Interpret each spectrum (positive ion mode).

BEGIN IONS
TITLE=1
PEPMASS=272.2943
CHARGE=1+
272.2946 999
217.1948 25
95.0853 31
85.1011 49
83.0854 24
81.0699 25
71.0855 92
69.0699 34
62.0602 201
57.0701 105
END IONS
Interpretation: Fragment formulas: 71.0855 C5H11+, 62.0602 C2H8NO+, 57.0701 C4H9+. Ion C17H38NO+, likely [M+H]+ of C17H37NO; structure open. Estimated probability 0.98. RT = 366 s

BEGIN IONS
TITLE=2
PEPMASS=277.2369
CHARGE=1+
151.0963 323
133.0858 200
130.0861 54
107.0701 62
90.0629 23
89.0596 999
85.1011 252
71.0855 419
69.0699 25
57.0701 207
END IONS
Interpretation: Fragments: 151.0963 C6H15O4+, 85.1011 C6H13+, 71.0855 C5H11+. The ion is C15H33O4+. Likely class: Organooxygen compounds. Estimated probability 1.00. RT = 364 s

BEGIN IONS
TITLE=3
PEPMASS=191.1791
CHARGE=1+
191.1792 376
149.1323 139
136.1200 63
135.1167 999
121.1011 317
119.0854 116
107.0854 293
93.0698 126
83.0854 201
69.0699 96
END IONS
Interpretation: Fragment formulas: 135.1167 C10H15+, 121.1011 C9H13+, 107.0854 C8H11+, 83.0854 C6H11+. The ion is C14H23+. Estimated probability 1.00. RT = 353 s

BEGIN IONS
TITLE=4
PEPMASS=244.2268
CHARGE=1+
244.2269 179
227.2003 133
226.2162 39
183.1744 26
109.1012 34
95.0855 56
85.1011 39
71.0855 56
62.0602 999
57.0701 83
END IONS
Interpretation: Fragments: 227.2003 C14H27O2+, 62.0602 C2H8NO+. N-lauroylethanolamine, C14H29NO2, [M+H]+, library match (level 2). SMILES CCCCCCCCCCCC(=O)NCCO The spectrum does not place double bonds or branches. Class: Organonitrogen compounds. RT = 352 s

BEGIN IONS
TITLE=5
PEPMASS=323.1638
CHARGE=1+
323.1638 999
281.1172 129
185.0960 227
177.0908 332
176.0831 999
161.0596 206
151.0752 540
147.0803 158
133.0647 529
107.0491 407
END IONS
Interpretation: Ion formula probably C21H23O3+. Another ion of the same compound would help confirm this. Estimated probability 0.79. RT = 351 s

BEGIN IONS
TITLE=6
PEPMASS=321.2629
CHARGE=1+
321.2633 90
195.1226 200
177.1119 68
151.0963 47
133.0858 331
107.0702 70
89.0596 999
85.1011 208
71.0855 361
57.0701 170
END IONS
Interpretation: Main product ions: 195.1226 C8H19O5+, 151.0963 C6H15O4+, 107.0702 C4H11O3+, 85.1011 C6H13+, 71.0855 C5H11+, 57.0701 C4H9+. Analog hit: 3,6,9,12-Tetraoxatetracosan-1-ol | CCCCCCCCCCCCOCCOCCOCCOCCO | [M+H]+ | delta -42.0470 | -C3H6. Ion C17H37O5+, neutral C17H36O5. Suggests C3H6 fewer (shorter chain). Treat the relationship as a lead only. RT = 366 s

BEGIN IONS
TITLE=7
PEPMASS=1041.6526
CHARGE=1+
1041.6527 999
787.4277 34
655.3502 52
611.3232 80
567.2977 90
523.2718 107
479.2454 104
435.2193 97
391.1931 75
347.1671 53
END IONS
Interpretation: Unknown. RT = 359 s

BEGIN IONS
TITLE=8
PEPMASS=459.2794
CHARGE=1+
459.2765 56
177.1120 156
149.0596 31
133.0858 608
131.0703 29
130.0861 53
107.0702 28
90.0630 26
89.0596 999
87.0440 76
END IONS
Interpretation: Assigned ions: 133.0858 C6H13O3+, 89.0596 C4H9O2+. [M+H]+ of C20H42O11: decaethylene glycol, OCCOCCOCCOCCOCCOCCOCCOCCOCCOCCO. Estimated probability 0.90. RT = 363 s.
Chance of each structure for C20H42O11 [M+H]+: decaethylene glycol, OCCOCCOCCOCCOCCOCCOCCOCCOCCOCCO: 90%; other: 10%

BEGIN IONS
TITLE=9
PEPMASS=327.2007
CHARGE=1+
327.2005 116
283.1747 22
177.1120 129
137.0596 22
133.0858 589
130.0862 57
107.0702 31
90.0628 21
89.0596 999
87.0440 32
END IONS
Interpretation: Peaks explained: 133.0858 C6H13O3+, 89.0596 C4H9O2+. The ion is C14H31O8+. Likely class: Organooxygen compounds. May be an in-source fragment. Estimated probability 1.00. RT = 352 s

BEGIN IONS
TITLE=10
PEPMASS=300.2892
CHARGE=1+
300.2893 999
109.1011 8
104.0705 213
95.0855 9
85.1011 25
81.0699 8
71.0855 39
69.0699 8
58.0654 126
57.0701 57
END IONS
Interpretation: Peaks explained: 104.0705 C4H10NO2+, 58.0654 C3H8N+, 57.0701 C4H9+. The ion is C18H38NO2+. Estimated probability 1.00. RT = 362 s.
Chance of each structure: laurcetium, CCCCCCCCCCCC[N+](C)(C)CC(=O)OCC as [M]+: 6%; carboxymethyl-dimethyl-tetradecylazanium, CCCCCCCCCCCCCC[N+](C)(C)CC(=O)O as [M+H]+: 4%; other: 90%

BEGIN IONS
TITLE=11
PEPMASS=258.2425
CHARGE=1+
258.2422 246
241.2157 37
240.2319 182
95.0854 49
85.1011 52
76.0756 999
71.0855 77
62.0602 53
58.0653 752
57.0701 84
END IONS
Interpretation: Assigned ions: 76.0756 C3H10NO+, 58.0653 C3H8N+. Ion C15H32NO2+, likely [M+H]+ of C15H31NO2; structure open. Likely class: Fatty Acyls. Estimated probability 0.99. RT = 365 s.
Chance of each structure for C15H31NO2 [M+H]+: Lauric isopropanolamide, CCCCCCCCCCCC(=O)NCC(C)O: 30%; N-(3-hydroxypropyl)dodecanamide, CCCCCCCCCCCC(=O)NCCCO: 3%; other: 67%

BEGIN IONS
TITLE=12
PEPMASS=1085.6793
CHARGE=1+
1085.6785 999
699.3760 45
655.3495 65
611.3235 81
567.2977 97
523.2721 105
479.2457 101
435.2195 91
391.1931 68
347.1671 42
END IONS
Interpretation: No annotation. RT = 360 s

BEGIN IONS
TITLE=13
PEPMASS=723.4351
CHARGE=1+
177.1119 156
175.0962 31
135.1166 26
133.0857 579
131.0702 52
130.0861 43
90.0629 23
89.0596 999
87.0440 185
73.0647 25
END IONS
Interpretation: Fragment formulas: 177.1119 C8H17O4+, 133.0857 C6H13O3+, 89.0596 C4H9O2+, 87.0440 C4H7O2+. [M+H]+ of C32H66O17: HO-PEG16-OH, OCCOCCOCCOCCOCCOCCOCCOCCOCCOCCOCCOCCOCCOCCOCCOCCO. Likely class: Organooxygen compounds. Estimated probability 0.95. RT = 357 s.
Chance of each structure for C32H66O17 [M+H]+: HO-PEG16-OH, OCCOCCOCCOCCOCCOCCOCCOCCOCCOCCOCCOCCOCCOCCOCCOCCO: 95%; other: 5%

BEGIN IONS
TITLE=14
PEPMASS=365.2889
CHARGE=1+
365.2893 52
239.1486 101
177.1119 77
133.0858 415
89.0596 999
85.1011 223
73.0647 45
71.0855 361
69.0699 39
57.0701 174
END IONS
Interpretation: Assigned ions: 239.1486 C10H23O6+, 133.0858 C6H13O3+, 89.0596 C4H9O2+, 85.1011 C6H13+, 71.0855 C5H11+, 57.0701 C4H9+. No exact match. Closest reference: Laureth-5, CCCCCCCCCCCCOCCOCCOCCOCCOCCO ([M+H]+ 407.3367), shifted by -42.0470 (-C3H6). Likely C19H40O6, observed as [M+H]+. Most simply C3H6 fewer (shorter chain), position undetermined. The scaffold is a hypothesis. RT = 367 s

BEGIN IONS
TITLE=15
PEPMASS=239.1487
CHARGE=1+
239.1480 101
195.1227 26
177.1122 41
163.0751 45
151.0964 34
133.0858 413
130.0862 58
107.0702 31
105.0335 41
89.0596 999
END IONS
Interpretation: Assigned ions: 133.0858 C6H13O3+, 105.0335 C7H5O+, 89.0596 C4H9O2+. The ion is C10H23O6+. Likely class: Organooxygen compounds. Estimated probability 1.00. RT = 352 s

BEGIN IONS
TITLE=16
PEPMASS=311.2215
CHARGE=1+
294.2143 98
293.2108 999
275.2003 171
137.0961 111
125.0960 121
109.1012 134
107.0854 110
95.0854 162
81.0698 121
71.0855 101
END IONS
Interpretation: Fragments: 293.2108 C18H29O3+, 275.2003 C18H27O2+, 109.1012 C8H13+, 95.0854 C7H11+. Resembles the [M+H-H2O]+ spectrum of 8-hydroxy-8-(3-octyloxiran-2-yl)octanoic acid (CCCCCCCCC1OC1C(O)CCCCCCC(=O)O, m/z 297.2424); the precursor differs by +O -H2. That gives C18H31O4+. The scaffold is a hypothesis. RT = 363 s

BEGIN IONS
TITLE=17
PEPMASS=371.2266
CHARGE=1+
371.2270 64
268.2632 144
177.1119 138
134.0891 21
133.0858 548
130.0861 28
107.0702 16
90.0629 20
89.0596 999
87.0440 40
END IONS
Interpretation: Main product ions: 177.1119 C8H17O4+, 133.0858 C6H13O3+, 89.0596 C4H9O2+. The ion is C16H35O9+. Likely class: Organooxygen compounds. Estimated probability 0.99. RT = 353 s

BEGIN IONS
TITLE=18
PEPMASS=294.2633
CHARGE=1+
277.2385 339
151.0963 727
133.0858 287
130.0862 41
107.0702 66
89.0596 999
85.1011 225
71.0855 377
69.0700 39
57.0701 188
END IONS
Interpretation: Main product ions: 151.0963 C6H15O4+, 85.1011 C6H13+, 71.0855 C5H11+. Ion C15H36NO4+, likely [M+NH4]+ of C15H32O4; structure open. Likely class: Organooxygen compounds. Estimated probability 0.97. RT = 364 s.
Chance of each structure for C15H32O4 [M+NH4]+: 2-[2-(2-nonoxyethoxy)ethoxy]ethanol, CCCCCCCCCOCCOCCOCCO: 49%; 2-[2-[2-(7-methyloctoxy)ethoxy]ethoxy]ethanol, CC(C)CCCCCCOCCOCCOCCO: 4%; 2-[2-[2-(6-methyloctoxy)ethoxy]ethoxy]ethanol, CCC(C)CCCCCOCCOCCOCCO: 4%; other: 43%

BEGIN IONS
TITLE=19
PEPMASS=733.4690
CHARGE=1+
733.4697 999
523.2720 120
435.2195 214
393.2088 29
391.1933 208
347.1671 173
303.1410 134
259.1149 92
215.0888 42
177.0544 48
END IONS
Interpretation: Not annotated. RT = 353 s

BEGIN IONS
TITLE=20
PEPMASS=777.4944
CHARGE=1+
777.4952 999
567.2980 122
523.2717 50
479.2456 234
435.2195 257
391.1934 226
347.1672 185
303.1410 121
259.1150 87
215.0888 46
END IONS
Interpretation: No confident match or formula. RT = 354 s

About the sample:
Source given for the study: built environment
Instrument: Q Exactive
Material: wood surface swab
Extract: 50% ethanol
Setting: office building
Method: C18 positive ESI Q Exactive Plus
Surface location: counter top
Title: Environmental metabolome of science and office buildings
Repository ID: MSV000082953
